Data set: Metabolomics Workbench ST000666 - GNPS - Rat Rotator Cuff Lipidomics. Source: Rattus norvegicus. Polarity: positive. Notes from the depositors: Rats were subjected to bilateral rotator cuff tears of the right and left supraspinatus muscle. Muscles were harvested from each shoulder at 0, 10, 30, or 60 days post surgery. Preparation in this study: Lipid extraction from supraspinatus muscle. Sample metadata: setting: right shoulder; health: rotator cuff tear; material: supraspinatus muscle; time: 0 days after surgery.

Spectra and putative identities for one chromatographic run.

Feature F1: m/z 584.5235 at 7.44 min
264.2691	8	C18H34N+
265.2725	9
285.2425	23	C17H33O3+
311.2579	36	C19H35O3+
313.2738	59	C19H37O3+
339.2892	26	C21H39O3+
537.5258	12
549.4878	100	C35H65O4+ (H2O + NH3 lost)
549.5414	25
584.5241	39	precursor
Assignment: Lipid: DG 32:1 (C35H66O5, [M+NH4]+).

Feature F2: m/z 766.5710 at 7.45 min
184.0731	4	C5H15NO4P+
313.2740	4	C19H37O3+
361.2743	25	C23H37O3+
406.3089	16
537.5223	7	C35H69O3+
588.5322	8
625.5540	9	C42H73O3+ (C2H8NO4P lost)
663.4954	5	C39H70NO5P+•
734.5792	21
766.5746	100	precursor
Assignment: Composition C44H81NO7P+; not identified further. Likely class: Glycerophospholipids.

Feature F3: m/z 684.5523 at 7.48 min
293.2271	5	C22H29+
311.2382	11	C22H31O+
337.2750	4	C21H37O3+
339.2905	90	C21H39O3+
385.2740	18	C25H37O3+
549.5449	5
649.5184	10	C43H69O4+ (H2O + NH3 lost)
660.5573	3
667.5297	22	C43H71O5+ (NH3 lost)
684.5564	100	precursor
Assignment: Level 3: DG 18:1_22:6 | C43H70O5 | [M+NH4]+. Double-bond positions are not determined.

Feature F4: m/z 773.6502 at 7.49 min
184.0733	25	C5H15NO4P+
339.2892	2	C21H39O3+
575.5378	1
631.5648	2
632.5701	23
684.5601	1
716.5560	8
755.6411	1	C44H88N2O5P+ (H2O lost)
771.2081	1
773.6494	100	precursor
Assignment: sphingomyelin; SM 39:1;O2; C44H89N2O6P; [M+H]+. Sum composition; the individual chains are not resolved.

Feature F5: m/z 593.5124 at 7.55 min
263.2363	4
313.2730	17	C19H37O3+
337.2729	9	C21H37O3+
575.5027	100	C37H67O4+ (H2O lost)
593.5128	17	precursor
Assignment: Ion C37H69O5+, likely [M+H]+ of C37H68O5; structure open. Likely class: Glycerolipids.

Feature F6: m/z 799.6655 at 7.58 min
184.0731	27	C5H15NO4P+
387.2889	3	C25H39O3+
406.3083	1	C21H45NO4P+
651.5325	6
658.5840	3
781.6572	1	C46H90N2O5P+ (H2O lost)
792.5883	14
797.1398	1
799.6675	100	precursor
Assignment: Lipid: SM 41:2;O2 (C46H91N2O6P, [M+H]+).

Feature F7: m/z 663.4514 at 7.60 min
327.0786	6
383.1408	13	C22H24O4P+
439.2028	28	C26H32O4P+
495.2644	65	C30H40O4P+ (C12H24 lost)
551.3265	82	C34H48O4P+ (C8H16 lost)
607.3888	100	C38H56O4P+ (C4H8 lost)
661.3589	5
663.4521	79	precursor
Assignment: Tris(2,4-di-tert-butylphenyl)phosphate, C42H63O4P, [M+H]+, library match (level 2). SMILES CC(C)(C)c1cc(C(C)(C)C)ccc1OP(=O)(Oc1ccc(C(C)(C)C)cc1C(C)(C)C)Oc1ccc(C(C)(C)C)cc1C(C)(C)C Isomers are not excluded. (Organic acids and derivatives / Organic phosphoric acids and derivatives)

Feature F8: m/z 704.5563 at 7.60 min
294.3167	3	C20H40N+
307.3001	3	C21H39O+
313.2747	72	C19H37O3+
392.2932	44	C20H43NO4P+
436.2833	5	C21H43NO6P+
495.2677	2
563.5400	19	C37H71O3+ (C2H8NO4P lost)
685.4363	24
686.5476	3	C39H77NO6P+ (H2O lost)
704.5582	100	precursor
Assignment: Ion C39H79NO7P+, likely [M+H]+ of C39H78NO7P; structure open. Likely class: Glycerophospholipids.

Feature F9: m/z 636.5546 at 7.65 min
245.2261	3
263.2373	6	C18H31O+
265.2525	3
337.2728	74	C21H37O3+
339.2883	75	C21H39O3+
527.4813	3
545.4904	2
601.5162	100	C39H69O4+ (H2O + NH3 lost)
619.5275	35	C39H71O5+ (NH3 lost)
636.5542	30	precursor
Assignment: Fragments are those of a diacylglycerol. Mass fits DG 18:1_18:2, C39H70O5, as [M+NH4]+.

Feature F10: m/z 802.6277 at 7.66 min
184.0728	13	C5H15NO4P+
604.5941	4
621.5970	2	C44H77O+ (CH12NO7P lost)
622.6021	5
641.5087	6	C34H74O8P+ (C11H15N lost)
708.5114	2
726.5381	8
759.5282	6
784.6525	19
802.6227	100
Assignment: [M+H]+ of PC 37:1, C45H88NO8P (rule-based lipid annotation). Only the total of carbons and double bonds is known.

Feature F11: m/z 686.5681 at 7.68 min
313.2528	15	C22H33O+
339.2893	44	C21H39O3+
365.3053	8	C23H41O3+
380.2883	11
387.2902	31	C25H39O3+
642.5145	66
651.5335	31	C43H71O4+ (H2O + NH3 lost)
669.5446	87	C43H73O5+ (NH3 lost)
677.5536	52
686.5721	100	precursor
Assignment: DG 18:1_22:5, C43H72O5, [M+NH4]+; diacylglycerol by its class-specific fragments. Double-bond positions are not determined.

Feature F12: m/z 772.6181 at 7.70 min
184.0732	27	C5H15NO4P+
631.5634	2	C41H75O4+ (C3H12NO3P lost)
631.6163	1
748.6205	44
770.1776	1
772.6191	100	precursor
Assignment: Lipid: PC O-36:2 (C44H86NO7P, [M+H]+).

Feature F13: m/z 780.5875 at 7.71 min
184.0726	2	C5H15NO4P+
361.2740	1
389.3052	36	C25H41O3+
392.2927	16	C20H43NO4P+
512.3128	2	C27H47NO6P+
639.5701	10	C43H75O3+ (C2H8NO4P lost)
748.6231	2
762.5804	1
772.6199	17
780.5879	100	precursor
Assignment: Composition C45H83NO7P+; not identified further. Likely class: Glycerophospholipids.

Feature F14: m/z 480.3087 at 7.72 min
217.0164	60
308.2918	4
339.2876	42
339.3171	5
359.0280	2
462.1342	5
462.2961	100	C23H45NO6P+ (H2O lost)
480.3031	21
Assignment: [M+H]+ of LPE 18:1, C23H46NO7P (rule-based lipid annotation).

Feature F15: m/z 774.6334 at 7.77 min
184.0728	22	C5H15NO4P+
339.2901	6	C21H39O3+
365.3040	7	C23H41O3+
367.3193	3	C23H43O3+
392.2943	3
418.3081	3	C22H45NO4P+
615.5705	4	C41H75O3+ (C3H14NO4P lost)
676.5555	2
756.5885	40
774.6345	100	precursor
Assignment: Level 3: PC O-36:1 | C44H88NO7P | [M+H]+.

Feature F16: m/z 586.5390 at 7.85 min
239.2366	3
257.2473	2
285.2417	2
313.2734	94	C19H37O3+
341.3053	2
551.5015	100	C35H67O4+ (H2O + NH3 lost)
569.5123	9	C35H69O5+ (NH3 lost)
586.5397	28	precursor
Assignment: diacylglycerol; DG 16:0_16:0; C35H68O5; [M+NH4]+. The spectrum gives chain length, not branching or attachment site.

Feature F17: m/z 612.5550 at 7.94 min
239.2369	5	C16H31O+
257.2471	4
265.2524	6	C18H33O+
313.2727	80	C19H37O3+
339.2880	79	C21H39O3+
575.6957	3
577.5159	100
578.5322	4
595.5275	14	C37H71O5+ (NH3 lost)
612.5538	17	precursor
Assignment: diacylglycerol; DG 16:0_18:1; C37H70O5; [M+NH4]+.

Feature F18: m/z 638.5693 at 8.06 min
263.2374	5	C18H31O+
313.2736	2
337.2737	49	C21H37O3+
339.2894	34	C21H39O3+
341.3046	59	C21H41O3+
365.3047	2
603.5332	100	C39H71O4+ (H2O + NH3 lost)
621.5450	11	C39H73O5+ (NH3 lost)
638.5704	34	precursor
Assignment: Lipid: DG 36:2 (C39H72O5, [M+NH4]+).

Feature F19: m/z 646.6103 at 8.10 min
262.2521	22	C18H32N+
263.2559	3
264.2677	22	C18H34N+
280.2628	3
605.5401	3
610.5915	9	C42H76NO+ (2 H2O lost)
628.6016	100	C42H78NO2+ (H2O lost)
629.5510	58
629.6024	20
646.6116	20	precursor
Assignment: Ion C42H80NO3+, likely [M+H]+ of C42H79NO3; structure open. Likely class: Sphingolipids.

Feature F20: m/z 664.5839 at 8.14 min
337.2738	41	C21H37O3+
339.2896	9	C21H39O3+
365.3044	8	C23H41O3+
367.3206	44	C23H43O3+
565.5182	5	C36H69O4+ (C5H9NO lost)
629.5495	100	C41H73O4+ (H2O + NH3 lost)
647.5602	40	C41H75O5+ (NH3 lost)
654.5569	3
654.6415	4
664.5863	73	precursor
Assignment: Head-group and chain ions give diacylglycerol: DG 18:2_20:1, C41H74O5, [M+NH4]+.

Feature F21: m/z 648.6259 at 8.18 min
252.2683	8	C17H34N+
264.2686	36	C18H34N+
282.2789	5	C18H36NO+
384.3837	3	C24H50NO2+
591.5363	3
618.6173	12	C41H80NO2+ (CH2O lost)
626.5714	1
630.6167	36	C42H80NO2+ (H2O lost)
646.5834	1
648.6265	100	precursor
Assignment: Cer 18:1;O2/24:1, C42H81NO3, [M+H]+; ceramide by its class-specific fragments. Double-bond positions are not determined.

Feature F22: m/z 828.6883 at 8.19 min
252.2687	3
264.2689	16	C18H34N+
384.3836	2
618.6176	9	C41H80NO2+
630.6169	45	C42H80NO2+ (C6H14O7 lost)
632.6342	6	C42H82NO2+ (C6H12O7 lost)
648.6277	52	C42H82NO3+ (C6H12O6 lost)
666.6392	6	C42H84NO4+ (C6H10O5 lost)
810.6799	100	C48H92NO8+ (H2O lost)
828.6898	40	precursor
Assignment: Ion C48H94NO9+, likely [M+H]+ of C48H93NO9; structure open. Likely class: Sphingolipids.

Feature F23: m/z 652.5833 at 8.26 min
325.2741	4
337.2726	34	C21H37O3+
339.2889	22	C21H39O3+
353.3043	24	C22H41O3+
355.3194	39	C22H43O3+
365.3024	4
617.5477	100	C40H73O4+ (H2O + NH3 lost)
634.6349	13
635.5575	7
652.5864	55	precursor
Assignment: Level 3: DG 37:2 | C40H74O5 | [M+NH4]+.

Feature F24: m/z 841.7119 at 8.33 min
184.0734	36	C5H15NO4P+
185.0763	4
186.0790	1
783.5688	5
816.7043	1
817.7055	59
823.7045	1
841.7117	100	precursor
Assignment: Lipid: SM 44:2;O2 (C49H97N2O6P, [M+H]+).

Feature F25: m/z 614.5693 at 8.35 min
313.2740	59	C19H37O3+
341.3052	58	C21H41O3+
579.5329	100	C37H71O4+ (H2O + NH3 lost)
581.5410	5
597.5449	7	C37H73O5+ (NH3 lost)
614.5706	31	precursor
Assignment: Fragments are those of a diacylglycerol. Mass fits DG 16:0_18:0, C37H72O5, as [M+NH4]+.

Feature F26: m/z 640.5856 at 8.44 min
264.2688	3
265.2669	3
313.2737	2
339.2890	40	C21H39O3+
341.3047	41	C21H41O3+
367.3194	3
605.5477	100	C39H73O4+ (H2O + NH3 lost)
623.5588	9	C39H75O5+ (NH3 lost)
640.5853	36	precursor
Assignment: diacylglycerol; DG 18:0_18:1; C39H74O5; [M+NH4]+.

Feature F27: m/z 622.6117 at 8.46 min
252.2689	4	C17H34N+
264.2690	46	C18H34N+
282.2789	6	C18H36NO+
337.2747	3
574.5906	2
586.5838	11
604.6013	100	C40H78NO2+ (H2O lost)
622.6110	18	precursor
Assignment: Lipid: Cer 18:1;O2/22:0 (C40H79NO3, [M+H]+). Double-bond positions are not determined.

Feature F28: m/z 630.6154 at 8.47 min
252.2680	4	C17H34N+
262.2521	2	C18H32N+
264.2690	43	C18H34N+
282.2797	7	C18H36NO+
586.5928	2	C40H76NO+ (C2H4O lost)
600.6050	3	C41H78NO+ (CH2O lost)
604.6014	16	C40H78NO2+ (C2H2 lost)
612.6060	8	C42H78NO+ (H2O lost)
622.6113	3
630.6169	100	precursor
Assignment: Composition C42H80NO2+; not identified further. Likely class: Sphingolipids.

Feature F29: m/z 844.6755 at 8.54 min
184.0734	24	C5H15NO4P+
664.6569	1
682.6693	2	C43H88NO4+ (C5H7O4P lost)
688.6356	1
786.5966	3
811.6097	1
811.7023	1
829.7146	44
844.6779	100	precursor
Assignment: phosphatidylcholine; PC 40:1; C48H94NO8P; [M+H]+. Only the total of carbons and double bonds is known.

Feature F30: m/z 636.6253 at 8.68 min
252.2686	3
264.2692	39	C18H34N+
282.2793	6	C18H36NO+
588.6074	2
600.5072	9
600.6071	11	C41H78NO+ (2 H2O lost)
618.6188	100	C41H80NO2+ (H2O lost)
636.6293	21	precursor
Assignment: Lipid: Cer 18:1;O2/23:0 (C41H81NO3, [M+H]+).

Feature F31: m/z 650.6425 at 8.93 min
252.2680	4
264.2684	41	C18H34N+
282.2787	6	C18H36NO+
602.6218	3
614.6217	10	C42H80NO+ (2 H2O lost)
632.6331	100	C42H82NO2+ (H2O lost)
650.6442	21	precursor
Assignment: Lipid: Cer 18:1;O2/24:0 (C42H83NO3, [M+H]+).

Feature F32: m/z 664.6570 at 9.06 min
252.2684	3
264.2685	36	C18H34N+
282.2791	5	C18H36NO+
616.6393	2
628.6384	8	C43H82NO+ (2 H2O lost)
646.6494	100	C43H84NO2+ (H2O lost)
664.6595	19	precursor
Assignment: ceramide; Cer 18:1;O2/25:0; C43H85NO3; [M+H]+. Double-bond positions are not determined.

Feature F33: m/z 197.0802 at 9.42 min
79.0552	7	C6H7+ (C4H6O4 lost)
83.0497	10	C5H7O+ (C5H6O3 lost)
111.0439	12	C6H7O2+ (C4H6O2 lost)
136.0512	13	C8H8O2+•
139.0384	11	C7H7O3+ (C3H6O lost)
151.0739	24
154.0616	47	C8H10O3+•
169.0847	18
182.0568	22	C9H10O4+•
197.0802	100	precursor
Assignment: Ion C10H13O4+, likely [M+H]+ of C10H12O4; structure open.
Ranked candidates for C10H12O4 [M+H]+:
- 2,6-dimethoxy-3,5-dimethylcyclohexa-2,5-diene-1,4-dione, COC1=C(C)C(=O)C(C)=C(OC)C1=O, p=0.07
- Aurantiogliocladin, COC1=C(OC)C(=O)C(C)=C(C)C1=O, p=0.05
- 4,5-dimethoxy-3,6-dimethylcyclohexa-3,5-diene-1,2-dione, COC1=C(C)C(=O)C(=O)C(C)=C1OC, p=0.04
- none of these, p=0.84

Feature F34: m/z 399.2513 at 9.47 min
181.0856	6	C10H13O3+
195.1013	5	C11H15O3+
197.0802	65	C10H13O4+
231.1022	6	C14H15O3+ (C11H20O lost)
237.1115	8	C13H17O4+ (C12H18 lost)
353.2487	6	C24H33O2+ (CH2O2 lost)
367.2264	11	C24H31O3+ (CH4O lost)
381.2437	17	C25H33O3+ (H2O lost)
387.2535	23
399.2546	100	precursor
Assignment: Composition C25H35O4+; not identified further.

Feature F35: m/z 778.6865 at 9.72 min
477.3938	5	C30H53O4+
481.4237	11	C30H57O4+
491.3391	7
505.4246	6	C32H57O4+
507.4377	8
521.4572	5	C33H61O4+
603.5344	5	C39H71O4+ (C9H21NO2 lost)
743.6225	28
761.6307	8
778.6885	100	precursor
Assignment: [M+NH4]+ of TG 45:2, C48H88O6 (rule-based lipid annotation). Sum composition; the individual chains are not resolved.

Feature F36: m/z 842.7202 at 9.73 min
545.4562	30	C35H61O4+
547.4717	23	C35H63O4+
569.4558	6	C37H61O4+
571.4717	9	C37H63O4+
573.4874	11	C37H65O4+
575.5026	6	C37H67O4+
597.4874	22	C39H65O4+
599.5029	9	C39H67O4+
825.6972	21	C53H93O6+ (NH3 lost)
842.7224	100	precursor
Assignment: triacylglycerol; TG 50:5; C53H92O6; [M+NH4]+. Sum composition; the individual chains are not resolved.

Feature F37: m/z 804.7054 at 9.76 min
429.3719	45	C29H49O2+
507.4410	12	C32H59O4+
509.4551	6	C32H61O4+
531.4423	6	C34H59O4+
533.4550	7	C34H61O4+
547.4696	12	C35H63O4+
559.4696	8	C36H63O4+
575.5022	7	C37H67O4+
621.4825	6
804.7067	100	precursor
Assignment: triacylglycerol; TG 47:3; C50H90O6; [M+NH4]+. Sum composition; the individual chains are not resolved.

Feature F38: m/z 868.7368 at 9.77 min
337.2741	6	C21H37O3+
569.4559	12	C37H61O4+
571.4698	88	C37H63O4+
573.4860	41	C37H65O4+
597.4866	41	C39H65O4+
599.5010	70	C39H67O4+
601.5176	11	C39H69O4+
833.7023	9	C55H93O5+ (H2O + NH3 lost)
851.7108	70	C55H95O6+ (NH3 lost)
868.7371	100	precursor
Assignment: [M+NH4]+ of TG 52:6, C55H94O6 (rule-based lipid annotation). Sum composition; the individual chains are not resolved.
